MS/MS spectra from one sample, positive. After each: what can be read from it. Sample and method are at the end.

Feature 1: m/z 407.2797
strong (>30%): 243.1380 307.2408 [C23H31+] 335.2362 [C24H31O+] 353.2476 [C24H33O2+] 371.2592 [C24H35O3+]
medium (5-30%): 147.1170 [C11H15+] 172.0764 197.1327 [C15H17+] 199.1485 [C15H19+] 213.1655 235.1484 253.1588 271.1693 288.1235 317.2271 [C24H29+] 339.2533 344.1894 389.2648
ID: Formula C24H38O5, ion [M+H]+. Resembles 3-alpha-7-beta-12-keto (CC(CCC(=O)O)C1CCC2C3C(O)CC4CC(O)CCC4(C)C3CC(=O)C12C) but not peak for peak; possibly an isomer. Compound class: Lipids and lipid-like molecules > Steroids and steroid derivatives. tR 5.7 min.

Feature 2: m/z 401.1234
strong (>30%): 167.0703 [C9H11O3+] 235.0601 [C12H11O5+] 247.0600 [C13H11O5+]
medium (5-30%): 207.0652 [C11H11O4+] 217.0493 [C12H9O4+] 401.1221 [C21H21O8+ (precursor)]
weak (<5%): 83.0134 183.0915 191.0703 219.1739
ID: Likely formula C21H20O8 ([M+H]+, ion C21H21O8+). Confidence 0.76. tR 5.9 min.
Structure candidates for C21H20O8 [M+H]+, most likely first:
- COc1cc(C2c3cc4c(c(O)c3CC3COC(=O)C32)OCO4)cc(OC)c1O: 0.34
- other: 0.66

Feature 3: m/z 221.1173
strong (>30%): 175.1117 [C12H15O+] 203.1065 [C13H15O2+]
medium (5-30%): 121.0649 [C8H9O+] 221.1171 [C13H17O3+ (precursor)]
weak (<5%): 105.0702 138.0913 160.0882 180.1018
ID: Ion formula C13H17O3+; adduct and structure open. Confidence 0.99. tR 6.0 min.

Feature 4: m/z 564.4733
strong (>30%): 145.1335 [C7H17N2O+] 483.3944 [C31H51N2O2+] 501.4049 [C31H53N2O3+]
medium (5-30%): 86.0970 [C5H12N+] 128.1071 [C7H14NO+] 321.2572 339.2679 519.4140 [C31H55N2O4+]
weak (<5%): 227.1756
ID: Ion formula C33H62N3O4+; adduct and structure open. Confidence 0.91. tR 6.0 min.

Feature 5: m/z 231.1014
strong (>30%): 91.0547 [C7H7+] 105.0702 [C8H9+] 231.1014 [C14H15O3+ (precursor)]
medium (5-30%): 144.0807
weak (<5%): 118.0865 119.0901 133.0648 [C9H9O+] 140.0467
ID: Ion formula C14H15O3+; adduct and structure open. Confidence 0.92. tR 6.0 min.

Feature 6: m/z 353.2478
strong (>30%): 235.1483 [C18H19+] 253.1587 [C18H21O+] 271.1692 [C18H23O2+] 317.2260 [C24H29+] 335.2365 [C24H31O+] 353.2490 [C24H33O2+ (precursor)]
medium (5-30%): 95.0862 [C7H11+] 143.0856 [C11H11+] 145.1013 [C11H13+] 157.1012 [C12H13+] 183.1176 [C14H15+] 199.1485 [C15H19+] 209.1326 [C16H17+] 225.1635 [C17H21+] 227.1426 [C16H19O+] 245.1538 [C16H21O2+] 285.1848 [C19H25O2+] 297.1848 [C20H25O2+]
ID: Ion formula C24H33O2+; adduct and structure open. Likely class: Steroids and steroid derivatives. Confidence 0.99. tR 5.6 min.

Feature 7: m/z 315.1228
strong (>30%): 91.0547 [C7H7+] 297.1118 [C18H17O4+]
medium (5-30%): 181.0494 [C9H9O4+] 209.0959 [C15H13O+] 237.0907 [C16H13O2+] 269.1169 [C17H17O3+]
weak (<5%): 115.0545 191.0701 236.0830 238.0987 254.0934 282.0880
ID: Likely formula C18H18O5 ([M+H]+, ion C18H19O5+). Confidence 0.99. tR 5.8 min.

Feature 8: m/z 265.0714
strong (>30%): 265.0708 [C13H13O6+ (precursor)]
medium (5-30%): 165.0543 [C9H9O3+] 219.0651 [C12H11O4+] 222.0522 [C11H10O5+•] 237.0757 [C12H13O5+] 247.0600 [C13H11O5+] 250.0469 [C12H10O6+•]
weak (<5%): 81.0704 [C6H9+] 122.0710 131.0637 163.0747 [C10H11O2+] 165.0914 [C10H13O2+] 177.0549 [C10H9O3+] 180.0659 191.0706 [C11H11O3+] 195.0651 [C10H11O4+] 235.0596 [C12H11O5+] 247.0866
ID: Likely formula C13H12O6 ([M+H]+, ion C13H13O6+). Confidence 0.95. tR 5.9 min.

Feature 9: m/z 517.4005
strong (>30%): 145.1335 [C7H17N2O+] 517.4005 [C31H53N2O4+ (precursor)]
medium (5-30%): 86.0970 [C5H12N+] 118.0865 [C5H12NO2+] 128.1071 [C7H14NO+] 230.1380 [C11H20NO4+] 309.2577 [C23H33+] 481.3791 [C31H49N2O2+] 499.3899 [C31H51N2O3+]
weak (<5%): 113.0601 [C6H9O2+] 147.1172 [C11H15+] 161.1319 [C12H17+] 201.1643 [C15H21+] 231.1419 327.2684 [C23H35O+] 337.2523 355.2639 [C24H35O2+] 458.3618 [C29H48NO3+]
ID: Ion formula C31H53N2O4+; adduct and structure open. Likely class: Steroids and steroid derivatives. Confidence 1.00. tR 5.7 min.

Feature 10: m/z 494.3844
strong (>30%): 104.1074 [C5H14NO+] 440.3522 [C29H46NO2+]
medium (5-30%): 86.0969 [C5H12N+] 186.1487 [C10H20NO2+] 199.1481 [C15H19+] 209.1322 [C16H17+] 213.1638 [C16H21+] 227.1434 [C16H19O+] 227.1789 [C17H23+] 319.2413 337.2523 458.3625 [C29H48NO3+] 476.3725 [C29H50NO4+] 494.3833 [C29H52NO5+ (precursor)]
weak (<5%): 87.0809 159.1166 [C12H15+] 241.1956 [C18H25+] 323.0890
ID: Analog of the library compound (CC(CCC(=O)OCC(C)(C)N)C1CCC2C3C(O)CC4CC(O)CCC4(C)C3CC(O)C12C); mass difference +14.0157, +CH2. 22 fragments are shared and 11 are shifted. Likely C29H51NO5, observed as [M+H]+. Suggests one more CH2 (methylated form or homolog). The scaffold is a hypothesis. tR 5.6 min.

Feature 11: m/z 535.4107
strong (>30%): 145.1334 [C7H17N2O+] 481.3785 [C31H49N2O2+] 499.3890 [C31H51N2O3+]
medium (5-30%): 86.0969 [C5H12N+] 128.1071 [C7H14NO+] 209.1324 [C16H17+] 213.1635 [C16H21+] 227.1429 [C16H19O+] 227.1765 [C12H23N2O2+] 319.2417 337.2522 517.3995 [C31H53N2O4+] 535.4103 [C31H55N2O5+ (precursor)]
weak (<5%): 199.1474 [C15H19+] 241.1945 422.3414 439.3692 463.3688
ID: Ion formula C31H55N2O5+; adduct and structure open. Likely class: Steroids and steroid derivatives. Confidence 1.00. tR 5.6 min.

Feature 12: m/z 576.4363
strong (>30%): 145.1335 [C7H17N2O+] 202.1549 [C9H20N3O2+]
medium (5-30%): 86.0970 [C5H12N+] 128.1071 [C7H14NO+] 396.2892 540.4155 [C33H54N3O3+] 558.4260 [C33H56N3O4+] 576.4370 [C33H58N3O5+ (precursor)]
weak (<5%): 155.1180 321.2571 339.2682 [C24H35O+]
ID: Likely formula C33H57N3O5 ([M+H]+, ion C33H58N3O5+). Likely class: Steroids and steroid derivatives. Confidence 0.97. tR 6.0 min.

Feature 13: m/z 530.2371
strong (>30%): 113.0600 [C6H9O2+] 118.0865 [C5H12NO2+] 230.1386 [C11H20NO4+] 269.0806 [C16H13O4+]
medium (5-30%): 95.0496 [C6H7O+] 101.0602 [C5H9O2+]
weak (<5%): 83.0496 91.0549 100.0761 [C5H10NO+] 241.0860
ID: Ion formula C28H36NO9+; adduct and structure open. Likely class: Flavonoids. Confidence 0.95. tR 5.6 min.

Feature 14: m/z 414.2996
strong (>30%): 414.2987 [C26H40NO3+ (precursor)]
medium (5-30%): 76.0399 [C2H6NO2+] 81.0705 [C6H9+] 107.0857 [C8H11+] 121.1013 [C9H13+] 133.1004 [C10H13+] 135.1169 [C10H15+] 147.1166 [C11H15+] 149.1321 [C11H17+] 158.0812 [C7H12NO3+] 161.1324 [C12H17+] 201.1633 [C15H21+] 211.1483 [C16H19+] 215.1792 [C16H23+] 229.1590 [C16H21O+] 237.1120 321.2578 [C24H33+] 339.2679 [C24H35O+]
ID: Ion formula C26H40NO3+; adduct and structure open. Likely class: Steroids and steroid derivatives. Confidence 1.00. tR 6.1 min.

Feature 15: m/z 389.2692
strong (>30%): 335.2367 [C24H31O+] 353.2472 [C24H33O2+] 371.2583 [C24H35O3+]
medium (5-30%): 95.0860 [C7H11+] 157.1009 [C12H13+] 159.1168 [C12H15+] 197.1325 [C15H17+] 209.1321 [C16H17+] 225.1628 [C17H21+] 227.1434 [C16H19O+] 235.1490 243.1378 [C16H19O2+] 245.1530 [C16H21O2+] 253.1596 271.1686 [C18H23O2+] 297.1844 317.2265 [C24H29+] 389.2677 [C24H37O4+ (precursor)]
ID: Ion formula C24H37O4+; adduct and structure open. Likely class: Steroids and steroid derivatives. Confidence 1.00. tR 5.6 min.

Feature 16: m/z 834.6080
strong (>30%): 355.2630 [C24H35O2+] 373.2735 [C24H37O3+]
medium (5-30%): 337.2523 [C24H33O+] 426.3212 [C24H44NO5+]
weak (<5%): 213.1638 245.1544 319.2418 391.2825 [C24H39O4+]
ID: Ion formula C48H84NO10+; adduct and structure open. Confidence 0.95. tR 6.0 min.

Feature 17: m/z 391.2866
strong (>30%): 355.2629 [C24H35O2+]
medium (5-30%): 95.0861 [C7H11+] 107.0858 [C8H11+] 121.1014 [C9H13+] 145.1012 [C11H13+] 149.0233 [C8H5O3+] 159.1170 [C12H15+] 177.1637 [C13H21+] 199.1478 [C15H19+] 213.1637 [C16H21+] 245.1532 [C16H21O2+] 319.2415 [C24H31+] 337.2522 [C24H33O+] 346.2045 373.2736 [C24H37O3+]
weak (<5%): 81.0705 [C6H9+] 135.1171 [C10H15+] 227.1796 [C17H23+]
ID: Ion formula C24H39O4+; adduct and structure open. Likely class: Steroids and steroid derivatives. Confidence 1.00. tR 6.0 min.

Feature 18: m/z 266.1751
strong (>30%): 203.1065 [C13H15O2+] 221.1171 [C13H17O3+]
medium (5-30%): 175.1117 [C12H15O+] 225.1958
weak (<5%): 87.0444 248.0656
ID: Ion formula C15H24NO3+; adduct and structure open. Confidence 0.99. tR 6.0 min.

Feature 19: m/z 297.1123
strong (>30%): 91.0548 [C7H7+] 297.1121 [C18H17O4+ (precursor)]
medium (5-30%): 181.0493 [C9H9O4+] 209.0961 [C15H13O+] 232.9281 237.0908 [C16H13O2+] 269.1169 [C17H17O3+] 279.2317
weak (<5%): 90.9770 105.0704 [C8H9+] 115.0546 [C9H7+] 121.1016 123.1169 175.1488 191.0703 [C11H11O3+] 236.0830 250.9382 282.0896
ID: Ion formula C18H17O4+; adduct and structure open. Confidence 1.00. tR 5.9 min.

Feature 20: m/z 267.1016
strong (>30%): 267.1013 [C17H15O3+ (precursor)]
medium (5-30%): 91.0547 [C7H7+] 115.0545 [C9H7+] 209.1172 239.1063 [C16H15O2+]
weak (<5%): 81.0704 [C6H9+] 98.0367 107.0858 121.1014 147.1168 161.0596 [C10H9O2+] 183.1015 195.1023 203.1795 207.0913 224.0837 226.1229 244.0856
ID: Ion formula C17H15O3+; adduct and structure open. Confidence 1.00. tR 6.1 min.

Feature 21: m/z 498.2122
strong (>30%): 95.0496 [C6H7O+] 100.0761 [C5H10NO+] 113.0600 [C6H9O2+] 212.1281 [C11H18NO3+]
medium (5-30%): 269.0806 [C16H13O4+]
weak (<5%): 83.0497 [C5H7O+] 118.0864 230.1393
ID: Ion formula C27H32NO8+; adduct and structure open. Confidence 0.95. tR 5.8 min.

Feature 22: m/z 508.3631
strong (>30%): 100.0761 [C5H10NO+] 337.2522 454.3313 [C29H44NO3+]
medium (5-30%): 101.0602 [C5H9O2+] 118.0865 [C5H12NO2+] 199.1480 [C15H19+] 200.1281 [C10H18NO3+] 209.1324 [C16H17+] 213.1637 [C16H21+] 227.1430 [C16H19O+] 227.1786 [C17H23+] 319.2417 472.3416 [C29H46NO4+] 490.3548 [C29H48NO5+] 508.3691 [C29H50NO6+ (precursor)]
weak (<5%): 81.0707 [C6H9+] 211.1480 [C16H19+] 295.2397
ID: Likely formula C29H49NO6 ([M+H]+, ion C29H50NO6+). Likely class: Steroids and steroid derivatives. Confidence 0.93. tR 5.7 min.

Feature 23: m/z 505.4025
strong (>30%): 114.0917 131.1180 [C6H15N2O+] 469.3791 [C30H49N2O2+] 487.3890 [C30H51N2O3+]
medium (5-30%): 197.1169 321.2569 339.2688 505.4066
weak (<5%): 100.0762 105.0702 [C8H9+] 133.1006 135.1171 [C10H15+] 147.1169 [C11H15+] 159.1172 [C12H15+] 213.1608 [C11H21N2O2+] 229.1594 [C16H21O+] 304.3652 410.3416
ID: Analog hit: a known compound | CC(CCC(=O)N1CCNCC1)C1CCC2C3CCC4CC(O)CCC4(C)C3CC(O)C12C | [M+H]+ | delta +44.0262 | +C2H4O. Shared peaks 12, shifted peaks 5. Formula C30H52N2O4, [M+H]+. The scaffold is a hypothesis. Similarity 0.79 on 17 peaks. tR 6.1 min.

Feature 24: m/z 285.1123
strong (>30%): 267.1014 [C17H15O3+]
medium (5-30%): 91.0547 [C7H7+] 115.0545 [C9H7+] 239.1065 [C16H15O2+]
weak (<5%): 89.1079 161.0597
ID: Likely formula C17H16O4 ([M+H]+, ion C17H17O4+). Confidence 0.93. tR 6.1 min.

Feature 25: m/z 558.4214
strong (>30%): 117.0913 [C6H13O2+] 175.1329 [C9H19O3+]
medium (5-30%): 95.0496 [C6H7O+] 99.0806 [C6H11O+] 113.0601 [C6H9O2+] 115.0755 [C6H11O2+] 118.0864 230.1386 [C11H20NO4+] 233.1749 [C12H25O4+]
weak (<5%): 101.0961 145.1331 272.1488 291.2161 304.3667 495.3535 541.3909
ID: Ion formula C27H60NO10+; adduct and structure open. Likely class: Organooxygen compounds. Confidence 1.00. tR 5.8 min.

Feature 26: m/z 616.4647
strong (>30%): 117.0912 [C6H13O2+] 175.1328 [C9H19O3+]
medium (5-30%): 99.0808 [C6H11O+] 115.0757 [C6H11O2+] 233.1740 [C12H25O4+] 291.2161 [C15H31O5+]
weak (<5%): 89.0605 97.0649 101.0965 150.9458 319.0579 465.3382
ID: [M+NH4]+ of C30H62O11: PPG (10), CC(O)COC(C)COC(C)COC(C)COC(C)COC(C)COC(C)COC(C)COC(C)COC(C)CO, or an isomer much like it. Likely class: Organooxygen compounds. Confidence 0.94. tR 6.1 min.
Structure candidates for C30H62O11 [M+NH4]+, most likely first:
- PPG (10), CC(O)COC(C)COC(C)COC(C)COC(C)COC(C)COC(C)COC(C)COC(C)COC(C)CO: 0.48
- CC(O)COC(C)COC(C)COC(C)COC(C)COCC(C)OCC(C)OCC(C)OCC(C)OCC(C)O: 0.10
- other: 0.42

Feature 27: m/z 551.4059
strong (>30%): 84.0814 161.1285 [C7H17N2O2+] 337.2523 497.3735 [C31H49N2O3+] 515.3842 [C31H51N2O4+]
medium (5-30%): 86.0969 102.0918 209.1325 [C16H17+] 213.1644 [C16H21+] 243.1708 [C12H23N2O3+] 319.2418 455.3641 533.3954 [C31H53N2O5+] 551.4044 [C31H55N2O6+ (precursor)]
weak (<5%): 144.1023 199.1484 [C15H19+] 227.1438 [C16H19O+] 227.1796 [C17H23+]
ID: Level 3: related to the [M+H]+ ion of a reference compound, CC(CCC(=O)OCC(C)(C)N)C1CCC2C3C(O)CC4CC(O)CCC4(C)C3CC(O)C12C, with +C3H5NO (+71.0371 Da). (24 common, 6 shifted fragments) That gives C31H54N2O6 ([M+H]+). The link is tentative. tR 5.8 min.

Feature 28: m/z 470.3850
strong (>30%): 109.1015 [C8H13+] 363.3044 381.3149 [C27H41O+] 399.3257 [C27H43O2+] 417.3362 [C27H45O3+]
medium (5-30%): 88.0763 127.1119 [C8H15O+] 145.1011 [C11H13+] 159.1167 [C12H15+] 200.1278 [C10H18NO3+] 213.1632 [C16H21+] 227.1793 [C17H23+] 251.1796 [C19H23+] 253.1951 [C19H25+] 255.2100 [C19H27+] 271.2054 281.2267 309.2574
ID: Likely formula C27H48O5 ([M+NH4]+, ion C27H52NO5+). Likely class: Steroids and steroid derivatives. Confidence 0.95. tR 6.0 min.
Structure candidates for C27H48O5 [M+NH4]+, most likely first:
- 5beta-Bufol, CC(CCCC(C)(O)CO)C1CCC2C3C(O)CC4CC(O)CCC4(C)C3CC(O)C12C: 0.14
- 5b-Cholestane-3a,7a,12a,24,25-pentol, CC(CCC(O)C(C)(C)O)C1CCC2C3C(O)CC4CC(O)CCC4(C)C3CC(O)C12C: 0.08
- 5b-Cholestane-3a,7a,12a,23R,25-pentol, CC(CC(O)CC(C)(C)O)C1CCC2C3C(O)CC4CC(O)CCC4(C)C3CC(O)C12C: 0.05
- 5beta-cholestane-3alpha,7alpha,12alpha,24,26-pentol, CC(CO)C(O)CCC(C)C1CCC2C3C(O)CC4CC(O)CCC4(C)C3CC(O)C12C: 0.04
- other: 0.69

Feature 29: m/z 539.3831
strong (>30%): 539.3820 [C31H52N2NaO4+ (precursor)]
medium (5-30%): 147.0916 [C9H11N2+] 219.1743 [C15H23O+]
weak (<5%): 77.0482 118.0860 [C5H12NO2+] 203.1439 [C14H19O+] 252.1212 [C11H19NNaO4+] 321.1446 350.2689 [C21H36NO3+] 431.8684
ID: Ion formula C31H52N2NaO4+; adduct and structure open. Likely class: Steroids and steroid derivatives. Another ion of the same compound would help confirm this. Confidence 0.98. tR 5.7 min.

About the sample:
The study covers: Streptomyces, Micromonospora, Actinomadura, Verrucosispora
MS platform: Q Exactive
Time: 7 days
Material: bacterial culture crude extract
Strain: PTE-028
Method: Q Exactive, C18, positive mode
Extract: ethyl acetate
Medium: medium A1
Dataset: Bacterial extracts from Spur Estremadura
